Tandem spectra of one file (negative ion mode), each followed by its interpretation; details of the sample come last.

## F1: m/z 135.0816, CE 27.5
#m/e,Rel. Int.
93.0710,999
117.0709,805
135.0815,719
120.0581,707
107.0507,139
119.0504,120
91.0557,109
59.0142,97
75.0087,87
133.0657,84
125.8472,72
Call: Likely formula C9H12O ([M-H]-, ion C9H11O-). (p = 0.93).
Peak formulas, by exact mass: 91.0557 C7H7- loss of C2H4O; 93.0710 C7H9- loss of C2H2O; 107.0507 C7H7O- loss of C2H4; 117.0709 C9H9- loss of H2O; 119.0504 C8H7O- loss of CH4; 120.0581 C8H8O-•; 135.0815 C9H11O- precursor

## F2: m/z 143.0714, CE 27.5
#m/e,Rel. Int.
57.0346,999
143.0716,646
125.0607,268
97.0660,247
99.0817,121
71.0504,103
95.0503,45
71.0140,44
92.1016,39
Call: The ion is C7H11O3-. (p = 0.99).
Peak formulas, by exact mass: 57.0346 C3H5O- loss of C4H6O2; 71.0140 C3H3O2- loss of C4H8O; 71.0504 C4H7O- loss of C3H4O2; 95.0503 C6H7O- loss of CH4O2; 97.0660 C6H9O- loss of CH2O2; 99.0817 C6H11O- loss of CO2; 125.0607 C7H9O2- loss of H2O; 143.0716 C7H11O3- precursor

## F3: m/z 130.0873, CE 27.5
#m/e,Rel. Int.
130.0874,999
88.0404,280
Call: Likely formula C6H13NO2 ([M-H]-, ion C6H12NO2-). Likely class: Carboxylic acids and derivatives. (p = 0.88).
Ranked candidates for C6H13NO2 [M-H]-: Leucine, CC(C)CC(N)C(=O)O: 0.21; 2-(propan-2-ylamino)propanoic acid, CC(C)NC(C)C(=O)O: 0.06; Isoleucine, CCC(C)C(N)C(=O)O: 0.04; not listed: 0.69
Peak formulas, by exact mass: 88.0404 C3H6NO2- loss of C3H6; 130.0874 C6H12NO2- precursor

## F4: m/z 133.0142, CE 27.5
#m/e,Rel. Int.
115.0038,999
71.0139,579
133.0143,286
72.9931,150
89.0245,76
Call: The ion is C4H5O5-. Likely class: Hydroxy acids and derivatives. (p = 1.00).
Peak formulas, by exact mass: 71.0139 C3H3O2- loss of CH2O3; 72.9931 C2HO3- loss of C2H4O2; 89.0245 C3H5O3- loss of CO2; 115.0038 C4H3O4- loss of H2O; 133.0143 C4H5O5- precursor

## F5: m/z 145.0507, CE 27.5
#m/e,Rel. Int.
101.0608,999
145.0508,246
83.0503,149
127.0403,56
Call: The ion is C6H9O4-. Likely class: Fatty Acyls. (p = 1.00).
Peak formulas, by exact mass: 83.0503 C5H7O- loss of CH2O3; 101.0608 C5H9O2- loss of CO2; 127.0403 C6H7O3- loss of H2O; 145.0508 C6H9O4- precursor

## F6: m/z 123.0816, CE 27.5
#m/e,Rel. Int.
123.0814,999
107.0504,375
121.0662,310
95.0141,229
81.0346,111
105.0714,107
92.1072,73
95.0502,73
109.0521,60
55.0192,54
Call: Likely formula C8H12O ([M-H]-, ion C8H11O-). (p = 0.95).
Ranked candidates for C8H12O [M-H]-: 3,6-dimethylcyclohexa-1,3-dien-1-ol, CC1=CCC(C)C(O)=C1: 0.12; 4,6-dimethylcyclohexa-1,3-dien-1-ol, CC1=CC=C(O)C(C)C1: 0.12; 2,6-dimethylcyclohexa-1,3-dien-1-ol, CC1=C(O)C(C)CC=C1: 0.07; not listed: 0.69
Peak formulas, by exact mass: 55.0192 C3H3O- loss of C5H8; 81.0346 C5H5O- loss of C3H6; 95.0502 C6H7O- loss of C2H4; 105.0714 C8H9- loss of H2O; 107.0504 C7H7O- loss of CH4; 123.0814 C8H11O- precursor

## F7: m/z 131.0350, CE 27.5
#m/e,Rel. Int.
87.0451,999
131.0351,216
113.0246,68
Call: Likely formula C5H8O4 ([M-H]-, ion C5H7O4-). (p = 0.98).
Ranked candidates for C5H8O4 [M-H]-: Glutaric acid, O=C(O)CCCC(=O)O: 0.39; 2,3-dihydroxypent-2-enoic acid, CCC(O)=C(O)C(=O)O: 0.07; 2-hydroxy-2-methyl-3-oxobutanoic acid, CC(=O)C(C)(O)C(=O)O: 0.06; not listed: 0.48
Peak formulas, by exact mass: 87.0451 C4H7O2- loss of CO2; 113.0246 C5H5O3- loss of H2O; 131.0351 C5H7O4- precursor

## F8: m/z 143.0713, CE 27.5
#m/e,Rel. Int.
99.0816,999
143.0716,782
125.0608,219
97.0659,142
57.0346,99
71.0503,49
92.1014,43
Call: Formula only (level 4): ion C7H11O3-; adduct uncertain.
Peak formulas, by exact mass: 57.0346 C3H5O- loss of C4H6O2; 71.0503 C4H7O- loss of C3H4O2; 97.0659 C6H9O- loss of CH2O2; 99.0816 C6H11O- loss of CO2; 125.0608 C7H9O2- loss of H2O; 143.0716 C7H11O3- precursor

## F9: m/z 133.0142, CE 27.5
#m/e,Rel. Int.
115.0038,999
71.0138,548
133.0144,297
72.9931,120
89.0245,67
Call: The ion is C4H5O5-. Likely class: Hydroxy acids and derivatives. (p = 1.00).
Peak formulas, by exact mass: 71.0138 C3H3O2- loss of CH2O3; 72.9931 C2HO3- loss of C2H4O2; 89.0245 C3H5O3- loss of CO2; 115.0038 C4H3O4- loss of H2O; 133.0144 C4H5O5- precursor

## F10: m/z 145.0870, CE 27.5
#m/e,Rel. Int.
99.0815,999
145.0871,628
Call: The ion is C7H13O3-. (p = 1.00).
Peak formulas, by exact mass: 99.0815 C6H11O- loss of CH2O2; 145.0871 C7H13O3- precursor

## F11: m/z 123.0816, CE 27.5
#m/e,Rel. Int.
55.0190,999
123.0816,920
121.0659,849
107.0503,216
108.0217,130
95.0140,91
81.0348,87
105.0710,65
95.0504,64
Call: Likely formula C8H12O ([M-H]-, ion C8H11O-). (p = 0.98).
Ranked candidates for C8H12O [M-H]-: 3,6-dimethylcyclohexa-1,3-dien-1-ol, CC1=CCC(C)C(O)=C1: 0.12; 4,6-dimethylcyclohexa-1,3-dien-1-ol, CC1=CC=C(O)C(C)C1: 0.12; 2,6-dimethylcyclohexa-1,3-dien-1-ol, CC1=C(O)C(C)CC=C1: 0.07; not listed: 0.69
Peak formulas, by exact mass: 55.0190 C3H3O- loss of C5H8; 81.0348 C5H5O- loss of C3H6; 95.0504 C6H7O- loss of C2H4; 105.0710 C8H9- loss of H2O; 107.0503 C7H7O- loss of CH4; 123.0816 C8H11O- precursor

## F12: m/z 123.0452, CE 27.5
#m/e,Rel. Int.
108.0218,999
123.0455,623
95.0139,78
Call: Likely formula C7H8O2 ([M-H]-, ion C7H7O2-). (p = 0.96).
Ranked candidates for C7H8O2 [M-H]-: Guaiacol, COc1ccccc1O: 0.16; 4-Methoxyphenol, COc1ccc(O)cc1: 0.09; 3-methoxyphenol, COc1cccc(O)c1: 0.04; 4-Methylcatechol, Cc1ccc(O)c(O)c1: 0.03; not listed: 0.68
Peak formulas, by exact mass: 95.0139 C5H3O2- loss of C2H4; 108.0218 C6H4O2-•; 123.0455 C7H7O2- precursor

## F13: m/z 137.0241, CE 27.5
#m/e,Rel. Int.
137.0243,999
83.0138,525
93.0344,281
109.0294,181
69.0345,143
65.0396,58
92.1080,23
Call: Likely formula C7H6O3 ([M-H]-, ion C7H5O3-). (p = 0.99).
Ranked candidates for C7H6O3 [M-H]-: 3,5-Dihydroxybenzaldehyde, O=Cc1cc(O)cc(O)c1: 0.16; 3,6-dihydroxycyclohepta-2,4,6-trien-1-one, O=c1cc(O)ccc(O)c1: 0.11; O=c1ccc(O)ccc1O (in silico): 0.07; O=C1C=CC(O)=CC1=CO: 0.06; not listed: 0.60
Peak formulas, by exact mass: 65.0396 C5H5- loss of C2O3; 83.0138 C4H3O2- loss of C3H2O; 93.0344 C6H5O- loss of CO2; 109.0294 C6H5O2- loss of CO; 137.0243 C7H5O3- precursor

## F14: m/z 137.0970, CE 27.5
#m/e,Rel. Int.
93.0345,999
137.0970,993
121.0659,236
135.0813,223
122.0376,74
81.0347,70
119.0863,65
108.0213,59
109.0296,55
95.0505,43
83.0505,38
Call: Likely formula C9H14O ([M-H]-, ion C9H13O-). (p = 0.93).
Ranked candidates for C9H14O [M-H]-: 5,5-dimethyl-3-methylidenecyclohexen-1-ol, C=C1C=C(O)CC(C)(C)C1: 0.40; 4-propan-2-ylcyclohexa-1,3-dien-1-ol, CC(C)C1=CC=C(O)CC1: 0.13; 4-tert-butylcyclopenta-1,3-dien-1-ol, CC(C)(C)C1=CC=C(O)C1: 0.03; not listed: 0.44
Peak formulas, by exact mass: 81.0347 C5H5O- loss of C4H8; 93.0345 C6H5O- loss of C3H8; 95.0505 C6H7O- loss of C3H6; 119.0863 C9H11- loss of H2O; 121.0659 C8H9O- loss of CH4; 137.0970 C9H13O- precursor

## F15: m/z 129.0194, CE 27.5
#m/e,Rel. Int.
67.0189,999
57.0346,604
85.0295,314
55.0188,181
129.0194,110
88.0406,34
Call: Likely formula C5H6O4 ([M-H]-, ion C5H5O4-). (p = 0.97).
Peak formulas, by exact mass: 55.0188 C3H3O- loss of C2H2O3; 57.0346 C3H5O- loss of C2O3; 67.0189 C4H3O- loss of CH2O3; 85.0295 C4H5O2- loss of CO2; 129.0194 C5H5O4- precursor

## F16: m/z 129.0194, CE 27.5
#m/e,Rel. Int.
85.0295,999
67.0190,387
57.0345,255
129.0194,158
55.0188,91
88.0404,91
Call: Likely formula C5H6O4 ([M-H]-, ion C5H5O4-). (p = 0.98).
Ranked candidates for C5H6O4 [M-H]-: 3-hydroxy-2,3-dihydrofuran-5-carboxylic acid, O=C(O)C1=CC(O)CO1: 0.21; 4-(hydroxymethyl)-3,6-dioxabicyclo[3.1.0]hexan-2-one, O=C1OC(CO)C2OC12: 0.10; 5-hydroxy-3,7-dioxabicyclo[4.1.0]heptan-2-one, O=C1OCC(O)C2OC12: 0.05; not listed: 0.64
Peak formulas, by exact mass: 55.0188 C3H3O- loss of C2H2O3; 57.0345 C3H5O- loss of C2O3; 67.0190 C4H3O- loss of CH2O3; 85.0295 C4H5O2- loss of CO2; 129.0194 C5H5O4- precursor

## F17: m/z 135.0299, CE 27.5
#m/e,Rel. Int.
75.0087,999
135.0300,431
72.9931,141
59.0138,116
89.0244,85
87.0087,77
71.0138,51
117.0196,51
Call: Neutral formula C4H8O5 ([M-H]-); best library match Threonic acid, SMILES O=C(O)C(O)C(O)CO. Class: Organic oxygen compounds / Organooxygen compounds. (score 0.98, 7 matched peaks).
Peak formulas, by exact mass: 59.0138 C2H3O2- acetate or sugar cross-ring ion; 71.0138 C3H3O2- loss of CH2O2 + H2O; 72.9931 C2HO3- loss of C2H6O2; 75.0087 C2H3O3- loss of C2H4O2; 87.0087 C3H3O3- loss of CH4O2; 89.0244 C3H5O3- loss of CH2O2; 117.0196 C4H5O4- loss of H2O; 135.0300 C4H7O5- precursor

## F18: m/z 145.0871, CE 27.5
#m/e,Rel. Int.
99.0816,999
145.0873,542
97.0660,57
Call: The ion is C7H13O3-. (p = 1.00).
Peak formulas, by exact mass: 97.0660 C6H9O- loss of CH4O2; 99.0816 C6H11O- loss of CH2O2; 145.0873 C7H13O3- precursor

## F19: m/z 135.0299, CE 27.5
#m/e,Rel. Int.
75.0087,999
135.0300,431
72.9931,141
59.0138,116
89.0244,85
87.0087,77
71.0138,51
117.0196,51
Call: Putatively Threonic acid (C4H8O5, [M-H]-): OC(=O)C(O)C(O)CO. Compound class: Organic oxygen compounds > Organooxygen compounds. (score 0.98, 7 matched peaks).
Peak formulas, by exact mass: 59.0138 C2H3O2- acetate or sugar cross-ring ion; 71.0138 C3H3O2- loss of CH2O2 + H2O; 72.9931 C2HO3- loss of C2H6O2; 75.0087 C2H3O3- loss of C2H4O2; 87.0087 C3H3O3- loss of CH4O2; 89.0244 C3H5O3- loss of CH2O2; 117.0196 C4H5O4- loss of H2O; 135.0300 C4H7O5- precursor

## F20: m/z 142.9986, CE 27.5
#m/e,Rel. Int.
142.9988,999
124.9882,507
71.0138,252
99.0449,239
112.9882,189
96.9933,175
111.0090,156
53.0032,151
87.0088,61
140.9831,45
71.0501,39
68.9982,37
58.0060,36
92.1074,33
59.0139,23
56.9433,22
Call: The ion is C5H3O5-. (p = 1.00).
Peak formulas, by exact mass: 53.0032 C3HO- loss of C2H2O4; 59.0139 C2H3O2- loss of C3O3; 68.9982 C3HO2- loss of C2H2O3; 71.0138 C3H3O2- loss of C2O3; 87.0088 C3H3O3- loss of C2O2; 96.9933 C4HO3- loss of CH2O2; 112.9882 C4HO4- loss of CH2O; 142.9988 C5H3O5- precursor

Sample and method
Study organism: Illicium henryi
Instrument: Q Exactive
Data set: Reference metabolome of Illicium henryi, several tissues, redundant spectra removed
